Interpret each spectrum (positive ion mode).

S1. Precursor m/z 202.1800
86.0605:16 90.0554:12 156.1745:114[C10H22N+ (loss of CH2O2)] 157.1780:14 174.1851:999[C10H24NO+ (loss of CO)] 175.1885:138 184.1694:384[C11H22NO+ (loss of H2O)] 185.1728:54 202.1799:662[C11H24NO2+ (precursor)]
Annotation?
C11H24NO2+; most likely C11H23NO2 as [M+H]+. No structure assigned. Confidence 0.97. Elutes at 4.0 min.
Candidates for C11H23NO2 [M+H]+, with the chance of each: 18% CCCCCCCCN(C=O)CCO (in silico); 82% something else

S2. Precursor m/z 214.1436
79.0548:47[C6H7+] 81.0704:56[C6H9+] 82.0657:34 83.0860:44[C6H11+] 93.0703:67[C7H9+] 95.0859:239[C7H11+] 97.1015:98[C7H13+] 107.0858:151[C8H11+] 109.1014:68[C8H13+] 125.0961:178[C8H13O+ (loss of C3H7NO2)] 133.1011:33 135.0804:85[C9H11O+ (loss of C2H9NO2)] 137.0960:28 153.0908:79[C9H13O2+ (loss of C2H7NO)] 168.1379:36 170.1173:60[C9H16NO2+ (loss of C2H4O)] 171.1015:26 178.1223:50[C11H16NO+ (loss of 2 H2O)] 189.1120:97 196.1331:999[C11H18NO2+ (loss of H2O)] 197.1364:155 214.1436:88[C11H20NO3+ (precursor)]
Identity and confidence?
Composition C11H20NO3+; not identified further. Confidence 1.00. Elutes at 3.9 min.

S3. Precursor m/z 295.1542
81.0704:169[C6H9+] 91.0547:160[C7H7+] 93.0703:139[C7H9+] 95.0859:150[C7H11+] 105.0702:255[C8H9+] 107.0858:117[C8H11+] 109.1014:106[C8H13+] 117.0700:146[C9H9+] 119.0857:150[C9H11+] 121.0649:102[C8H9O+] 129.0699:125[C10H9+] 131.0855:249[C10H11+] 133.1012:380 142.0777:177[C11H10+•] 145.1011:163[C11H13+] 157.1011:142[C12H13+] 175.1116:769[C12H15O+] 176.1150:126 235.1326:999[C14H19O3+ (loss of C2H4O2)] 236.1357:196 277.2164:173 278.2126:121
Which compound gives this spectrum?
C16H23O5+; most likely C16H22O5 as [M+H]+. No structure assigned. Confidence 0.92. Elutes at 3.9 min.

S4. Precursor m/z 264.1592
79.0548:25 81.0704:65[C6H9+] 86.0969:999[C5H12N+] 87.1002:60 91.0546:37 93.0703:27 95.0859:47[C7H11+] 105.0702:526[C8H9+] 106.0735:55 107.0856:25 109.1014:27 120.0809:90[C8H10N+] 121.1012:25 132.1019:699[C6H14NO2+] 133.0648:31 133.1058:53 139.1116:29 166.0860:64[C9H12NO2+ (loss of C6H10O)] 177.0019:28 217.0255:32 218.1533:105[C14H20NO+ (loss of CH2O2)] 245.1533:44
What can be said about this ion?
C15H22NO3+; most likely C15H21NO3 as [M+H]+. No structure assigned. Likely class: Carboxylic acids and derivatives. Confidence 0.95. Elutes at 3.9 min.

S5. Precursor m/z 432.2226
91.0546:51[C7H7+] 105.0701:55[C8H9+] 117.0700:54[C9H9+] 119.0856:136[C9H11+] 121.0649:29 129.0699:31 131.0855:76[C10H11+] 133.1011:118 142.0776:40 147.0803:27 147.1166:22 157.1010:48[C12H13+] 159.1167:75[C12H15+] 175.1116:347[C12H15O+] 176.1149:54 177.1273:57[C12H17O+] 235.1326:999[C14H19O3+] 236.1359:191 237.1490:34 295.1535:108[C16H23O5+] 296.1569:25 297.1693:31
What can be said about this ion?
C20H34NO9+; most likely C20H30O9 as [M+NH4]+. No structure assigned. Likely class: Carboxylic acids and derivatives. Confidence 0.98. Elutes at 3.9 min.

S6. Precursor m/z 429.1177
81.0704:17 89.0601:24 118.0864:55 149.0231:273[C8H5O3+] 150.0265:24 175.0387:20 177.0546:17 193.0494:670[C10H9O4+] 194.0527:82 219.0650:34[C12H11O4+] 237.0754:291[C12H13O5+] 238.0786:46 269.0441:29[C15H9O5+] 297.0390:46[C16H9O6+] 313.0703:55[C17H13O6+] 341.0651:221[C18H13O7+ (loss of C4H8O2)] 342.0686:56 359.0757:130[C18H15O8+ (loss of C4H6O)] 360.0790:31 385.0912:459[C20H17O8+ (loss of C2H4O)] 386.0947:119 429.1175:999[C22H21O9+ (precursor)]
Annotation?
C22H21O9+; most likely C22H20O9 as [M+H]+. No structure assigned. Likely class: Carboxylic acids and derivatives. Confidence 0.91. Elutes at 3.8 min.
Candidates for C22H20O9 [M+H]+, with the chance of each: 52% O=C1OCCOCCOC(=O)c2ccc(cc2)C(=O)OCCOC(=O)c2ccc1cc2; 8% O=C1OCCOCCOC(=O)c2cccc(c2)C(=O)OCCOC(=O)c2cccc1c2; 40% something else

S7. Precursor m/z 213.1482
79.0548:262[C6H7+] 81.0704:999[C6H9+] 82.0737:75 83.0860:255[C6H11+] 86.0969:93 91.0546:204[C7H7+] 93.0703:650[C7H9+] 95.0859:374[C7H11+] 97.0652:165[C6H9O+] 107.0858:367[C8H11+] 109.1014:99[C8H13+] 111.0806:120[C7H11O+] 117.0700:123[C9H9+ (loss of C3H12O3)] 121.1013:216[C9H13+ (loss of C3H8O3)] 123.1169:91[C9H15+ (loss of C3H6O3)] 131.0855:126[C10H11+ (loss of C2H10O3)] 133.1012:269 135.1168:283[C10H15+ (loss of C2H6O3)] 149.1324:536[C11H17+ (loss of CH2O2 + H2O)] 159.1167:276[C12H15+ (loss of 3 H2O)] 177.1272:121[C12H17O+ (loss of 2 H2O)] 195.1377:139[C12H19O2+ (loss of H2O)]
Which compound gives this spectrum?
Composition C12H21O3+; not identified further. Confidence 1.00. Elutes at 3.8 min.

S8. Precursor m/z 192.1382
91.0546:28 100.0760:64[C5H10NO+ (loss of C7H8)] 109.0649:25 119.0492:999[C8H7O+ (loss of C4H11N)] 120.0525:102 133.0648:10 133.1011:12 135.0440:13 149.0231:275 150.0264:19 192.1380:849[C12H18NO+ (precursor)]
What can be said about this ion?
Composition C12H18NO+; not identified further. Confidence 0.99. Elutes at 3.8 min.

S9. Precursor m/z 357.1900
79.0548:163[C6H7+] 81.0704:292[C6H9+] 91.0546:443[C7H7+] 93.0703:287[C7H9+] 95.0859:212[C7H11+] 105.0702:539[C8H9+] 107.0858:290[C8H11+] 117.0700:187[C9H9+] 119.0856:999[C9H11+] 121.1013:127[C9H13+] 123.0805:836[C8H11O+] 131.0855:246[C10H11+] 133.1011:322 135.1167:330[C10H15+] 159.1167:586[C12H15+] 177.1272:593[C12H17O+] 183.1014:555[C10H15O3+] 237.1482:309[C14H21O3+] 259.1690:188[C17H23O2+ (loss of CH6O5)] 287.1637:193 305.1743:811 323.1847:539
Annotation?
C18H29O7+; most likely C18H28O7 as [M+H]+. No structure assigned. Confidence 0.92. Elutes at 3.9 min.

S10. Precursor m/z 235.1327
79.0548:232[C6H7+] 81.0705:327[C6H9+] 91.0547:439[C7H7+] 93.0703:274[C7H9+] 95.0860:305[C7H11+] 105.0702:619[C8H9+] 107.0858:286[C8H11+] 109.0651:306[C7H9O+] 117.0701:350[C9H9+] 119.0857:461[C9H11+] 121.0285:230[C7H5O2+] 121.0649:312[C8H9O+] 121.1028:220 129.0699:283[C10H9+] 131.0855:553[C10H11+] 133.1012:817 142.0776:438[C11H10+•] 147.0804:258[C10H11O+ (loss of C4H8O2)] 157.1010:262[C12H13+ (loss of C2H6O3)] 175.1116:999[C12H15O+ (loss of C2H4O2)] 193.0495:250 235.1327:748[C14H19O3+ (precursor)]
Which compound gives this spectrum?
Composition C14H19O3+; not identified further. Confidence 1.00. Co-elutes with S5, which gives this ion as a fragment: possibly formed in the source. Elutes at 3.9 min.

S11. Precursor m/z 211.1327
79.0548:230[C6H7+] 81.0340:999[C5H5O+] 81.0704:426[C6H9+] 83.0497:403[C5H7O+] 83.0861:472[C6H11+] 91.0547:303[C7H7+] 93.0703:262[C7H9+] 95.0495:430[C6H7O+] 95.0859:224[C7H11+] 105.0702:242[C8H9+] 107.0858:184[C8H11+] 111.0807:196[C7H11O+] 119.0857:241[C9H11+ (loss of C3H8O3)] 121.1013:145[C9H13+ (loss of C3H6O3)] 129.0699:152[C10H9+ (loss of C2H10O3)] 131.0856:180[C10H11+ (loss of C2H8O3)] 133.1012:239 147.1168:253[C11H15+ (loss of CH2O2 + H2O)] 157.1010:268[C12H13+ (loss of 3 H2O)] 175.1116:308[C12H15O+ (loss of 2 H2O)] 193.1222:724[C12H17O2+ (loss of H2O)] 211.1323:373[C12H19O3+ (precursor)]
What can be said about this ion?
Composition C12H19O3+; not identified further. Confidence 1.00. Elutes at 4.0 min.

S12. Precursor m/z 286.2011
79.0548:270[C6H7+] 81.0704:472[C6H9+] 88.1126:459[C5H14N+] 91.0547:297[C7H7+] 93.0703:440[C7H9+] 95.0859:379[C7H11+] 105.0702:183[C8H9+] 107.0858:446[C8H11+] 109.1014:533[C8H13+] 112.0760:297[C6H10NO+] 117.0714:190 119.0857:549[C9H11+] 121.0650:197[C8H9O+] 130.0863:772[C6H12NO2+] 135.0804:884[C9H11O+] 137.0961:490[C9H13O+] 149.1324:190[C11H17+] 153.0909:259[C9H13O2+] 163.0752:392 250.1798:586[C15H24NO2+ (loss of 2 H2O)] 268.1904:999[C15H26NO3+ (loss of H2O)] 269.1935:208
What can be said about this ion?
Composition C15H28NO4+; not identified further. Confidence 1.00. Elutes at 4.0 min.

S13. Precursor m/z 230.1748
81.0704:180[C6H9+] 82.0737:14 83.0861:12 86.0969:999[C5H12N+] 87.1002:61 95.0860:10 99.0808:86[C6H11O+] 109.1015:27 111.0807:22 132.1019:657[C6H14NO2+ (loss of C6H10O)] 133.1056:53 170.1538:14 184.1695:65[C11H22NO+ (loss of CH2O2)] 185.1729:10 212.1643:16 230.1739:16[C12H24NO3+ (precursor)]
Which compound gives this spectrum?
C12H24NO3+; most likely C12H23NO3 as [M+H]+. No structure assigned. Likely class: Carboxylic acids and derivatives. Confidence 0.98. Elutes at 3.8 min.

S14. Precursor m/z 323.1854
81.0704:142[C6H9+] 93.0703:102[C7H9+] 95.0860:141[C7H11+] 119.0857:123[C9H11+] 121.1013:105[C9H13+] 131.0855:98[C10H11+] 133.1012:131 137.0961:130[C9H13O+] 139.0753:108[C8H11O2+] 145.1011:105[C11H13+] 161.0960:186[C11H13O+] 213.1636:159[C16H21+] 231.1742:162[C16H23O+ (loss of C2H4O4)] 241.1585:185[C17H21O+ (loss of CH6O4)] 259.1690:467[C17H23O2+ (loss of CH2O2 + H2O)] 260.1724:105 277.1795:232[C17H25O3+ (loss of CH2O2)] 287.1638:421[C18H23O3+ (loss of 2 H2O)] 288.1675:105 305.1744:999[C18H25O4+ (loss of H2O)] 306.1775:223 323.1841:164[C18H27O5+ (precursor)]
Best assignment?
Composition C18H27O5+; not identified further. Confidence 1.00. May be an in-source fragment of S9. Elutes at 3.9 min.

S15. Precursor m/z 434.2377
81.0704:145[C6H9+] 91.0546:322[C7H7+] 93.0703:181[C7H9+] 105.0701:300[C8H9+] 107.0858:219[C8H11+] 117.0700:154[C9H9+] 119.0856:999[C9H11+] 120.0889:104 123.0805:540[C8H11O+] 131.0855:167[C10H11+] 133.1011:266 135.1167:287[C10H15+] 159.1167:719[C12H15+] 160.1200:119 177.1272:860[C12H17O+] 178.1306:144 183.1014:577[C10H15O3+] 237.1483:746[C14H21O3+] 238.1515:141 297.1692:652[C16H25O5+] 298.1726:145 357.1902:241[C18H29O7+ (loss of C2H7NO2)]
Which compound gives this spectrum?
C20H36NO9+; most likely C20H32O9 as [M+NH4]+. No structure assigned. Likely class: Carboxylic acids and derivatives. Confidence 1.00. Elutes at 3.9 min.

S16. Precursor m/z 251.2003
79.0548:130[C6H7+] 81.0704:999[C6H9+] 83.0861:100[C6H11+] 93.0703:194[C7H9+] 95.0860:996[C7H11+] 107.0858:172[C8H11+] 109.1015:925[C8H13+] 110.1047:94 121.1013:196[C9H13+] 123.1169:427[C9H15+] 133.1012:126 135.1168:221[C10H15+] 137.1324:92[C10H17+] 147.1167:223[C11H15+] 149.0960:97[C10H13O+] 149.1325:113[C11H17+] 163.1115:100[C11H15O+ (loss of C5H12O)] 177.0019:125 215.1793:166[C16H23+ (loss of 2 H2O)] 217.0256:161 233.1895:167[C16H25O+ (loss of H2O)] 251.2001:634[C16H27O2+ (precursor)]
Identity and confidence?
Composition C16H27O2+; not identified further. Confidence 1.00. Elutes at 3.8 min.

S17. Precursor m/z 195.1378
79.0548:294[C6H7+] 81.0340:123[C5H5O+] 81.0704:999[C6H9+] 83.0496:94[C5H7O+] 83.0860:144[C6H11+] 91.0546:307[C7H7+] 93.0703:629[C7H9+] 95.0859:387[C7H11+] 97.0651:143[C6H9O+ (loss of C6H10O)] 105.0701:100[C8H9+ (loss of C4H10O2)] 107.0858:332[C8H11+ (loss of C4H8O2)] 111.0806:92[C7H11O+ (loss of C5H8O)] 117.0700:185[C9H9+ (loss of C3H10O2)] 121.1012:151[C9H13+ (loss of C3H6O2)] 131.0855:172[C10H11+ (loss of C2H8O2)] 133.1011:481 135.1167:542[C10H15+ (loss of C2H4O2)] 149.1323:391[C11H17+ (loss of CH2O2)] 151.1116:82[C10H15O+ (loss of C2H4O)] 159.1166:322[C12H15+ (loss of 2 H2O)] 177.1272:237[C12H17O+ (loss of H2O)] 195.1376:502[C12H19O2+ (precursor)]
What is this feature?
Composition C12H19O2+; not identified further. Confidence 1.00. Elutes at 3.8 min.

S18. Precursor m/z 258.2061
79.0547:26 86.0969:32 88.1125:340[C5H14N+] 89.1157:19 97.1015:14 107.0858:71[C8H11+] 124.1121:130[C8H14N+] 125.0961:36 125.1154:12 135.0804:29 152.1068:231 153.0907:30 153.1102:27 170.1173:784[C9H16NO2+ (loss of C5H12O)] 171.1208:92 212.2005:81[C13H26NO+ (loss of CH2O2)] 213.2040:14 240.1954:999[C14H26NO2+ (loss of H2O)] 241.1986:195 242.2007:11 258.2060:74[C14H28NO3+ (precursor)]
What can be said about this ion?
C14H28NO3+; most likely C14H27NO3 as [M+H]+. No structure assigned. Likely class: Fatty Acyls. Confidence 0.99. Elutes at 3.7 min.
Candidates for C14H27NO3 [M+H]+, with the chance of each: 26% 9-oxo-9-(pentylamino)nonanoic acid, CCCCCNC(=O)CCCCCCCC(=O)O; 7% CCC(C)CNC(=O)CCCCCCCC(=O)O (in silico); 67% something else

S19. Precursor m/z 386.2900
79.0548:47[C6H7+] 81.0704:75[C6H9+] 83.0861:40[C6H11+] 89.0602:41 91.0546:84[C7H7+] 93.0703:64[C7H9+] 95.0860:103[C7H11+] 105.0702:100[C8H9+] 107.0858:44[C8H11+] 109.1014:52[C8H13+] 119.0856:93[C9H11+] 121.0650:44[C8H9O+] 121.1013:40 147.1167:190[C11H15+] 154.1589:222[C10H20N+] 188.1279:61[C9H18NO3+] 200.1644:999[C11H22NO2+] 201.1677:141 258.1700:52[C13H24NO4+] 340.2845:51[C20H38NO3+ (loss of CH2O2)] 368.2813:48[C21H38NO4+ (loss of H2O)] 386.2895:102[C21H40NO5+ (precursor)]
Which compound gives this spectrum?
Best ion formula, uncertain: C21H40NO5+. Confidence 0.59. Elutes at 4.0 min.

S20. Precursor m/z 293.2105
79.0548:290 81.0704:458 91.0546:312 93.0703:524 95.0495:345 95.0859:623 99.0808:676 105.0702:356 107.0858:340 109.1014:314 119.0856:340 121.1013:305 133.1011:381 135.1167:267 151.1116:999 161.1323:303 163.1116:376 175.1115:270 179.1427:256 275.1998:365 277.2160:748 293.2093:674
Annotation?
Unknown. Elutes at 4.0 min.

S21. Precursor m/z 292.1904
79.0547:17 93.0703:11 95.0859:29 105.0701:999[C8H9+] 106.0734:103 107.0856:24 109.1014:14 120.0808:14 122.0965:122[C8H12N+] 123.0999:12 125.0961:16 135.0802:11 137.0960:14 151.1115:31 246.1848:17 274.1797:170[C17H24NO2+ (loss of H2O)] 274.2157:104 275.1830:33 275.2196:19 292.1927:17[C17H26NO3+ (precursor)]
Identity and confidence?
C17H26NO3+; most likely C17H25NO3 as [M+H]+. No structure assigned. Confidence 0.92. Elutes at 3.8 min.
Candidates for C17H25NO3 [M+H]+, with the chance of each: 21% 9-oxo-9-(2-phenylethylamino)nonanoic acid, O=C(O)CCCCCCCC(=O)NCCc1ccccc1 (in silico); 5% 9-hydroxy-8-oxo-N-(2-phenylethyl)nonanamide, O=C(CO)CCCCCCC(=O)NCCc1ccccc1; 74% something else

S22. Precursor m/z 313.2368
79.0547:339[C6H7+] 81.0704:760[C6H9+] 83.0860:347[C6H11+] 93.0703:651[C7H9+] 95.0859:692[C7H11+] 97.1015:371[C7H13+] 107.0858:514[C8H11+] 109.1014:776[C8H13+] 111.0807:271[C7H11O+] 119.0856:306[C9H11+] 121.1012:495[C9H13+] 125.0961:350[C8H13O+] 133.1011:310 135.1167:523[C10H15+] 137.0959:263[C9H13O+] 139.1116:455[C9H15O+] 147.1166:306[C11H15+] 149.1324:309[C11H17+] 173.1173:441[C9H17O3+] 277.2158:999[C18H29O2+ (loss of 2 H2O)] 278.2187:262 295.2260:611[C18H31O3+ (loss of H2O)]
What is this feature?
Composition C18H33O4+; not identified further. Confidence 1.00. Elutes at 3.8 min.

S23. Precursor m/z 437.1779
81.0704:91[C6H9+] 91.0547:345[C7H7+] 105.0702:146[C8H9+] 107.0858:87[C8H11+] 117.0701:88[C9H9+] 119.0856:682[C9H11+] 120.0889:81 121.0649:101[C8H9O+] 131.0856:107[C10H11+] 133.1011:166 135.1169:97[C10H15+] 159.1167:204[C12H15+] 175.1116:276[C12H15O+] 177.1271:134[C12H17O+] 235.1325:553[C14H19O3+] 236.1361:109 317.1356:279[C16H22NaO5+] 319.1511:423[C16H24NaO5+] 377.1566:877[C18H26NaO7+ (loss of C2H4O2)] 378.1596:218 379.1721:999[C18H28NaO7+ (loss of C2H2O2)] 437.1779:523[C20H30NaO9+ (precursor)]
Identity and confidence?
C20H30NaO9+; most likely C20H30O9 as [M+Na]+. No structure assigned. Confidence 0.98. Elutes at 3.9 min.

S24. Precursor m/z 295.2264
79.0548:243[C6H7+] 81.0704:458[C6H9+] 83.0860:236[C6H11+] 93.0703:403[C7H9+] 95.0859:387[C7H11+] 97.1015:301[C7H13+] 99.0808:314[C6H11O+] 105.0702:228[C8H9+] 107.0858:337[C8H11+] 109.1014:313[C8H13+] 111.0806:196[C7H11O+] 119.0856:205[C9H11+] 121.1012:274[C9H13+] 125.0961:293[C8H13O+] 133.1011:215 135.1167:252[C10H15+] 147.1167:234[C11H15+] 151.1116:367[C10H15O+] 161.1323:207[C12H17+] 277.2158:999[C18H29O2+ (loss of H2O)] 278.2191:243 295.2263:449[C18H31O3+ (precursor)]
Annotation?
Composition C18H31O3+; not identified further. Confidence 1.00. May be an in-source fragment of S22. Elutes at 3.8 min.

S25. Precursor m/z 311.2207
79.0548:363[C6H7+] 81.0704:761[C6H9+] 83.0860:787[C6H11+] 93.0703:650[C7H9+] 95.0859:869[C7H11+] 107.0858:589[C8H11+] 109.1014:756[C8H13+] 111.0806:999[C7H11O+] 119.0856:428[C9H11+] 121.1012:629[C9H13+] 125.0961:379[C8H13O+] 133.1011:547 135.1167:372[C10H15+] 139.1116:466[C9H15O+] 147.1167:362[C11H15+] 173.1194:401 251.1250:701 275.2000:474[C18H27O2+ (loss of 2 H2O)] 277.2159:775 293.2105:542[C18H29O3+ (loss of H2O)] 294.2083:917 295.2281:428
Which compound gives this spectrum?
Composition C18H31O4+; not identified further. Likely class: Fatty Acyls. Confidence 1.00. Elutes at 3.8 min.

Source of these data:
Organism: Homo sapiens
Acquired on: Q Exactive
Preparation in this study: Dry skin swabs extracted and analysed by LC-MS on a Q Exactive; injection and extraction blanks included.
Material: skin swab, left hip (dry swab)
Time: 16 days since placement
Clinical group: post rupture
Data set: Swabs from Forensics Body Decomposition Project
